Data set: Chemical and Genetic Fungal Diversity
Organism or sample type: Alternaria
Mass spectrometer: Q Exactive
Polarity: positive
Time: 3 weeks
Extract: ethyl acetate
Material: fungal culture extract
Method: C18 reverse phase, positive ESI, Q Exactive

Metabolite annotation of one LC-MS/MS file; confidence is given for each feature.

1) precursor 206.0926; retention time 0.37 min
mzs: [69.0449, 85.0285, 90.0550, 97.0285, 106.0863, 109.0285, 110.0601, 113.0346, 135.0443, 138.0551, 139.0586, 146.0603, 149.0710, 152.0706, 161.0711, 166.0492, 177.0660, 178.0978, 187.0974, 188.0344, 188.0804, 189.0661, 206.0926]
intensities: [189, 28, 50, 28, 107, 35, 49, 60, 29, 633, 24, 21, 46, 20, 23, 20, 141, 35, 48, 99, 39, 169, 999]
annotation: ["C3H5N2+", "C4H5O2+", "C3H8NO2+", "C5H5O2+", null, "C6H5O2+ (C4H7N3 lost)", "C6H8NO+ (C4H4N2O lost)", "C4H5N2O2+ (C6H7N lost)", "C8H7O2+ (C2H5N3 lost)", "C7H8NO2+ (C3H4N2 lost)", null, null, "C8H9N2O+ (C2H3NO lost)", null, null, null, "C9H9N2O2+ (CH3N lost)", "C9H12N3O+ (CO lost)", null, null, null, "C10H9N2O2+ (NH3 lost)", "C10H12N3O2+ precursor"]
Result: C10H12N3O2+; most likely C10H11N3O2 as [M+H]+. No structure assigned.

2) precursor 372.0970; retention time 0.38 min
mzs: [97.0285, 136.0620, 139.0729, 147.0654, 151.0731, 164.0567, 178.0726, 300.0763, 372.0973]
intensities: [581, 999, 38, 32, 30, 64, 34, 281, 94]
annotation: ["C5H5O2+", "C5H6N5+", null, null, null, "C6H6N5O+", null, "C10H14N5O4S+ (C3H4O2 lost)", "C13H18N5O6S+ precursor"]
Result: C13H18N5O6S+; most likely C13H17N5O6S as [M+H]+. No structure assigned.
Structure candidates for C13H17N5O6S [M+H]+, most likely first: Nc1ncnc2c1ncn2C1OC(CS(=O)CCC(=O)O)C(O)C1O (in silico): 0.12 | not listed: 0.88

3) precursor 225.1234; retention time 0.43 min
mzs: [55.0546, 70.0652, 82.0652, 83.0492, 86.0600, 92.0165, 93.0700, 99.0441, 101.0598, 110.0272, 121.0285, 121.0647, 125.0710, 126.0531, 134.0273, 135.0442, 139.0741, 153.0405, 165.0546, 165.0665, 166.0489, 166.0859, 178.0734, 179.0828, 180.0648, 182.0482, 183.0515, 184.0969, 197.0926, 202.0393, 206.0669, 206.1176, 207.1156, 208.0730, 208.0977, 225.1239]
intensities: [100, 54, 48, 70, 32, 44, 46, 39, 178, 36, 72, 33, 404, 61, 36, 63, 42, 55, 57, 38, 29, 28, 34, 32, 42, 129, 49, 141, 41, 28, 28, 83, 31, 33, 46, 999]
annotation: ["C4H7+", "C4H8N+", "C5H8N+", "C5H7O+", "C4H8NO+", null, "C7H9+", "C5H7O2+", "C5H9O2+", null, "C7H5O2+", "C8H9O+", "C6H9N2O+", null, null, "C8H7O2+ (C3H10N2O lost)", null, null, "C9H9O3+ (C2H8N2 lost)", "C8H9N2O2+ (C3H8O lost)", null, "C9H12NO2+ (C2H5NO lost)", null, null, "C9H10NO3+ (C2H7N lost)", null, null, "C9H14NO3+ (C2H3N lost)", "C9H13N2O3+ (C2H4 lost)", null, null, null, null, null, "C11H14NO3+ (NH3 lost)", "C11H17N2O3+ precursor"]
Result: The ion is C11H17N2O3+.

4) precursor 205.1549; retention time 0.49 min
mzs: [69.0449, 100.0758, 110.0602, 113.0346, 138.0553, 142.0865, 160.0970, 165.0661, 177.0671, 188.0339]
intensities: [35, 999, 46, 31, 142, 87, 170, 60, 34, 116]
annotation: [null, "C5H10NO+", "C6H8NO+ (C3H13NO2 lost)", null, null, "C7H12NO2+ (C2H9NO lost)", "C7H14NO3+ (C2H7N lost)", null, null, null]
Result: The ion is C9H21N2O3+.

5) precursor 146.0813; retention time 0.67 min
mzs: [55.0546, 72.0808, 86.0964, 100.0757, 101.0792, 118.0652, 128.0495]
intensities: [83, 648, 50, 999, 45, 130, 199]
annotation: ["C4H7+ (C2H5NO3 lost)", "C4H10N+ (C2H2O3 lost)", null, "C5H10NO+ (CH2O2 lost)", null, null, null]
Result: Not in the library, but it fragments like Gly-Val (CC(C)C(NC(=O)CN)C(=O)O) offset by -29.0265 = -CH3N. So [M+H]+ of C6H11NO3. Treat the relationship as a lead only.

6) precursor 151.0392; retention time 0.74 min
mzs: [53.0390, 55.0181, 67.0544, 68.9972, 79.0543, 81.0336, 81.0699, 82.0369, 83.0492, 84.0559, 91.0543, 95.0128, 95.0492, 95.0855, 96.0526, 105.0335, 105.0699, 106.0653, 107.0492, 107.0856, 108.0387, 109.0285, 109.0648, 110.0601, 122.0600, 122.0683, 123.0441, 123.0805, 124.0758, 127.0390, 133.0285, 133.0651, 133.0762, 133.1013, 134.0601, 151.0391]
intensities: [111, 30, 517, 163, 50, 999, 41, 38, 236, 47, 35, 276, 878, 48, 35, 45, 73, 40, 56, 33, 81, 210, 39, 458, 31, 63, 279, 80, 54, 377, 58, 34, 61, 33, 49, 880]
annotation: ["C4H5+ (C4H2O3 lost)", null, "C5H7+ (C3O3 lost)", "C3HO2+ (C5H6O lost)", "C6H7+ (C2O3 lost)", "C5H5O+ (C3H2O2 lost)", null, null, null, null, null, "C5H3O2+ (C3H4O lost)", "C6H7O+ (C2O2 lost)", null, null, "C7H5O+ (CH2O2 lost)", null, null, "C7H7O+ (CO2 lost)", null, null, "C6H5O2+ (C2H2O lost)", null, null, null, null, "C7H7O2+ (CO lost)", null, null, null, "C8H5O2+ (H2O lost)", null, null, null, null, "C8H7O3+ precursor"]
Result: The ion is C8H7O3+.

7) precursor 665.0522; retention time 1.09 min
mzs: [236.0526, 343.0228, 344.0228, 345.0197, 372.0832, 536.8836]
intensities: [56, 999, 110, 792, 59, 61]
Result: Unknown.

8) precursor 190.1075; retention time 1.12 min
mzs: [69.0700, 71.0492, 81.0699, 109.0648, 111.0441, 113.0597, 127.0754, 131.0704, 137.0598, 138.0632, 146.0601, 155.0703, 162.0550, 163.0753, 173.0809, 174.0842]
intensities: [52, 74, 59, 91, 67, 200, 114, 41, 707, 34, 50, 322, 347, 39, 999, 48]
annotation: ["C5H9+", "C4H7O+", "C6H9+", "C7H9O+ (CH7NO3 lost)", "C6H7O2+ (C2H9NO2 lost)", "C6H9O2+ (C2H7NO2 lost)", "C7H11O2+ (CH5NO2 lost)", "C6H11O3+ (C2H5NO lost)", "C8H9O2+ (2 H2O + NH3 lost)", null, null, "C8H11O3+ (H2O + NH3 lost)", null, null, "C8H13O4+ (NH3 lost)", null]
Result: C8H16NO4+; most likely C8H12O4 as [M+NH4]+. No structure assigned.

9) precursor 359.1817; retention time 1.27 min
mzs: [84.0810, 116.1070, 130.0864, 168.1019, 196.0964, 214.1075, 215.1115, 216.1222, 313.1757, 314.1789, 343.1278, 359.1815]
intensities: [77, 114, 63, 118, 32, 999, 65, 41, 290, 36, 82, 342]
annotation: ["C5H10N+", "C6H14NO+", "C6H12NO2+", "C9H14NO2+", null, "C10H16NO4+", null, "C10H18NO4+", "C15H25N2O5+ (CH2O2 lost)", null, null, "C16H27N2O7+ precursor"]
Result: Formula C16H26N2O7 ([M+H]+), rings plus double bonds: 5. No structure assigned.

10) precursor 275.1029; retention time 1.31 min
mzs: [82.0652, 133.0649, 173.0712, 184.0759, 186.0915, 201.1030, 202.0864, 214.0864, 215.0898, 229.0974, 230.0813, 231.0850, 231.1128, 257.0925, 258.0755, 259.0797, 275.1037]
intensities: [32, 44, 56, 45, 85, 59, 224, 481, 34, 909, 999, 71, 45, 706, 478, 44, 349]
annotation: [null, "C9H9O+", "C10H9N2O+", "C12H10NO+ (C2H5NO3 lost)", "C12H12NO+ (C2H3NO3 lost)", "C12H13N2O+ (C2H2O3 lost)", "C12H12NO2+ (C2H3NO2 lost)", "C13H12NO2+ (CH3NO2 lost)", null, "C13H13N2O2+ (CH2O2 lost)", "C13H12NO3+ (CH3NO lost)", null, "C13H15N2O2+ (CO2 lost)", "C14H13N2O3+ (H2O lost)", "C14H12NO4+ (NH3 lost)", null, "C14H15N2O4+ precursor"]
Result: The ion is C14H15N2O4+.

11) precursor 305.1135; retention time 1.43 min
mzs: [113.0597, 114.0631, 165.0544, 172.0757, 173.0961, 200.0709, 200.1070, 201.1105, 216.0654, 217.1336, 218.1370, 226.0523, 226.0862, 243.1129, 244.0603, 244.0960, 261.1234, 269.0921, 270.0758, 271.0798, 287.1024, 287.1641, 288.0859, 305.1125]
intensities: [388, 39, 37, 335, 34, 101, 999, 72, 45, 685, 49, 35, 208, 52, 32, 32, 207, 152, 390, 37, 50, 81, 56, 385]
annotation: ["C6H9O2+", null, null, "C11H10NO+", null, "C12H10NO2+", "C13H14NO+", null, "C12H10NO3+ (C3H7NO2 lost)", "C13H17N2O+ (C2O4 lost)", null, null, "C14H12NO2+ (CH5NO3 lost)", "C14H15N2O2+ (CH2O3 lost)", null, null, "C14H17N2O3+ (CO2 lost)", "C15H13N2O3+ (2 H2O lost)", "C15H12NO4+ (H2O + NH3 lost)", null, "C15H15N2O4+ (H2O lost)", null, "C15H14NO5+ (NH3 lost)", "C15H17N2O5+ precursor"]
Result: The ion is C15H17N2O5+.

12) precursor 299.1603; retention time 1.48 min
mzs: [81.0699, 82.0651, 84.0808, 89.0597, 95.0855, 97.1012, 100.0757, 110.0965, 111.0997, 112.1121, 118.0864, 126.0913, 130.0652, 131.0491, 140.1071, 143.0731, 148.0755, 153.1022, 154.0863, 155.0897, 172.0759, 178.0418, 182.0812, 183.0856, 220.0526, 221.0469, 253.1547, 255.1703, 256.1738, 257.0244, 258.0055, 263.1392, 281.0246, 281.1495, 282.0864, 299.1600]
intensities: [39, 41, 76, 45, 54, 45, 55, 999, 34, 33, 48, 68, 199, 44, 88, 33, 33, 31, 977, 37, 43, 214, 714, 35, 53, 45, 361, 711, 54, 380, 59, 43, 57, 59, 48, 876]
annotation: [null, "C5H8N+", "C5H10N+", "C4H9O2+", "C7H11+", "C7H13+", "C5H10NO+", "C7H12N+", null, null, "C5H12NO2+", "C7H12NO+", "C9H8N+", "C9H7O+", "C8H14NO+", null, null, null, "C8H12NO2+", null, "C11H10NO+", null, "C9H12NO3+", null, null, null, "C13H21N2O3+ (CH2O2 lost)", "C13H23N2O3+ (CO2 lost)", null, null, null, "C14H19N2O3+ (2 H2O lost)", null, "C14H21N2O4+ (H2O lost)", null, "C14H23N2O5+ precursor"]
Result: C14H23N2O5+; most likely C14H22N2O5 as [M+H]+. No structure assigned.

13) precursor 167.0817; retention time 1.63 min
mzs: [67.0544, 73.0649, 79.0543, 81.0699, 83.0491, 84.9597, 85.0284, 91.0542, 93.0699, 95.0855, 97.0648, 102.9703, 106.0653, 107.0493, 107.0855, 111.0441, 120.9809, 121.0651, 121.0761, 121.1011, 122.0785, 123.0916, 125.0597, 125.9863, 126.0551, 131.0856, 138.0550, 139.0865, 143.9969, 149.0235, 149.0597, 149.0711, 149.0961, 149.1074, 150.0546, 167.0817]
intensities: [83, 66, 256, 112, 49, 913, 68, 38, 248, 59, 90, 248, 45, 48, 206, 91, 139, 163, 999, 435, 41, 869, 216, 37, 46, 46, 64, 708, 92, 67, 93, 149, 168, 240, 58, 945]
annotation: ["C5H7+", "C4H9O+ (C4H2N2O lost)", "C6H7+ (C2H4N2O2 lost)", "C6H9+ (C2H2N2O2 lost)", "C5H7O+ (C3H4N2O lost)", null, "C4H5O2+ (C4H6N2 lost)", null, "C7H9+ (CH2N2O2 lost)", "C7H11+ (CN2O2 lost)", "C6H9O+ (C2H2N2O lost)", null, "C7H8N+ (CH3NO2 lost)", "C7H7O+ (CH4N2O lost)", null, "C6H7O2+ (C2H4N2 lost)", null, null, "C7H9N2+ (CH2O2 lost)", null, null, "C7H11N2+ (CO2 lost)", "C7H9O2+ (CH2N2 lost)", null, "C6H8NO2+ (C2H3N lost)", null, "C7H8NO2+ (CH3N lost)", "C7H11N2O+ (CO lost)", null, null, null, "C8H9N2O+ (H2O lost)", null, null, "C8H8NO2+ (NH3 lost)", "C8H11N2O2+ precursor"]
Result: C8H11N2O2+; most likely C8H10N2O2 as [M+H]+. No structure assigned.

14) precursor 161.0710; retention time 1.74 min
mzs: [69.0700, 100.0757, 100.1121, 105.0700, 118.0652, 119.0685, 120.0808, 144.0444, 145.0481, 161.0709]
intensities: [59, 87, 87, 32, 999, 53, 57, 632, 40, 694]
annotation: [null, null, null, null, "C8H8N+ (HNCO lost)", null, null, "C9H6NO+ (NH3 lost)", null, "C9H9N2O+ precursor"]
Result: C9H9N2O+; most likely C9H8N2O as [M+H]+. No structure assigned.

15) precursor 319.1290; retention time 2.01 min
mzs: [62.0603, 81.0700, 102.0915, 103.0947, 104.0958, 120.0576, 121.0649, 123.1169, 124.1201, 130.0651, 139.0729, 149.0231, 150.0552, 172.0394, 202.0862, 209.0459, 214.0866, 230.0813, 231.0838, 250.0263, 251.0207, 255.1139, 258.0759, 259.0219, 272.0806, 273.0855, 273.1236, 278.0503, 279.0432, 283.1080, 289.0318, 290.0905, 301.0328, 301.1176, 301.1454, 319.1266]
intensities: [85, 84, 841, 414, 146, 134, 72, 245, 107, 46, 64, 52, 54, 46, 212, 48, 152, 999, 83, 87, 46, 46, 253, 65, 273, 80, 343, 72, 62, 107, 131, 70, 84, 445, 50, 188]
annotation: ["C2H8NO+", "C6H9+", "C5H12NO+", null, null, "C8H8O+•", "C8H9O+", "C9H15+", null, "C9H8N+", null, "C8H5O3+", "C8H8NO2+", "C10H6NO2+", "C12H12NO2+", null, "C13H12NO2+", "C13H12NO3+ (C3H7NO2 lost)", null, null, null, "C15H15N2O2+ (CH2O2 + H2O lost)", "C14H12NO4+ (C2H7NO lost)", null, null, null, "C15H17N2O3+ (CH2O2 lost)", null, null, "C16H15N2O3+ (2 H2O lost)", null, null, null, "C16H17N2O4+ (H2O lost)", null, "C16H19N2O5+ precursor"]
Result: C16H19N2O5+; most likely C16H18N2O5 as [M+H]+. No structure assigned.

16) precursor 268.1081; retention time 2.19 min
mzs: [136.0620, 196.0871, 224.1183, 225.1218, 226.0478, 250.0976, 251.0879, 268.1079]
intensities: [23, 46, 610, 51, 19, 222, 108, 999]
annotation: [null, "C12H10N3+ (C3H4O2 lost)", "C14H14N3+ (CO2 lost)", null, null, "C15H12N3O+ (H2O lost)", null, "C15H14N3O2+ precursor"]
Result: C15H14N3O2+; most likely C15H13N3O2 as [M+H]+. No structure assigned.

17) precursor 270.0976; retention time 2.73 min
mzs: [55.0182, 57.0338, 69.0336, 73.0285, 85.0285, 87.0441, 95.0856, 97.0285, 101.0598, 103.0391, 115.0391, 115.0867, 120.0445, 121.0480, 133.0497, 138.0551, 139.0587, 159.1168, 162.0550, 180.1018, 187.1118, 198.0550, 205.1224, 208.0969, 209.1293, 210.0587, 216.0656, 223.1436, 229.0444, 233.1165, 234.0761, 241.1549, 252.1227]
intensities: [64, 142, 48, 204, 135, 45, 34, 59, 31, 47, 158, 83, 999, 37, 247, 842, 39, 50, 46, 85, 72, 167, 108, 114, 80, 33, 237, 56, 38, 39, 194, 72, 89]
annotation: ["C3H3O+", "C3H5O+", "C4H5O+", "C3H5O2+", "C4H5O2+", "C4H7O2+", null, "C5H5O2+", null, "C4H7O3+", "C5H7O3+", null, "C7H6NO+", null, "C5H9O4+", "C7H8NO2+", null, null, "C9H8NO2+", "C10H14NO2+ (C2H2O4 lost)", null, "C12H8NO2+ (H8O4 lost)", null, "C11H14NO3+ (CH2O3 lost)", null, null, "C12H10NO3+ (3 H2O lost)", null, null, null, "C12H12NO4+ (2 H2O lost)", null, null]
Result: C12H16NO6+; most likely C12H15NO6 as [M+H]+. No structure assigned. Class: Benzene and substituted derivatives.
Structure candidates for C12H15NO6 [M+H]+, most likely first: O=C(O)c1ccccc1NC1OC(CO)C(O)C1O: 0.08 | 2-[(3,4,5-trihydroxyoxan-2-yl)amino]benzoic acid, O=C(O)c1ccccc1NC1OCC(O)C(O)C1O: 0.06 | not listed: 0.86

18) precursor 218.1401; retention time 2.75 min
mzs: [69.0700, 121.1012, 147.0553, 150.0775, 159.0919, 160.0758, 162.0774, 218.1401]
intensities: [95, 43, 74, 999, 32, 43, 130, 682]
annotation: ["C5H9+", null, null, "C6H8N5+ (C5H8 lost)", null, null, "C7H8N5+ (C4H8 lost)", "C11H16N5+ precursor"]
Result: C11H16N5+; most likely C11H15N5 as [M+H]+. No structure assigned.
Structure candidates for C11H15N5 [M+H]+, most likely first: 9-methyl-N-(3-methylbut-2-enyl)purin-6-amine, CC(C)=CCNc1ncnc2c1ncn2C: 0.18 | N-methyl-N-(3-methylbut-2-enyl)-7H-purin-6-amine, CC(C)=CCN(C)c1ncnc2nc[nH]c12: 0.10 | CC(C)=CCNc1ncnc2c1cnn2C: 0.07 | 7-methyl-N-(3-methylbut-2-enyl)purin-6-amine, CC(C)=CCNc1ncnc2ncn(C)c12: 0.06 | not listed: 0.59
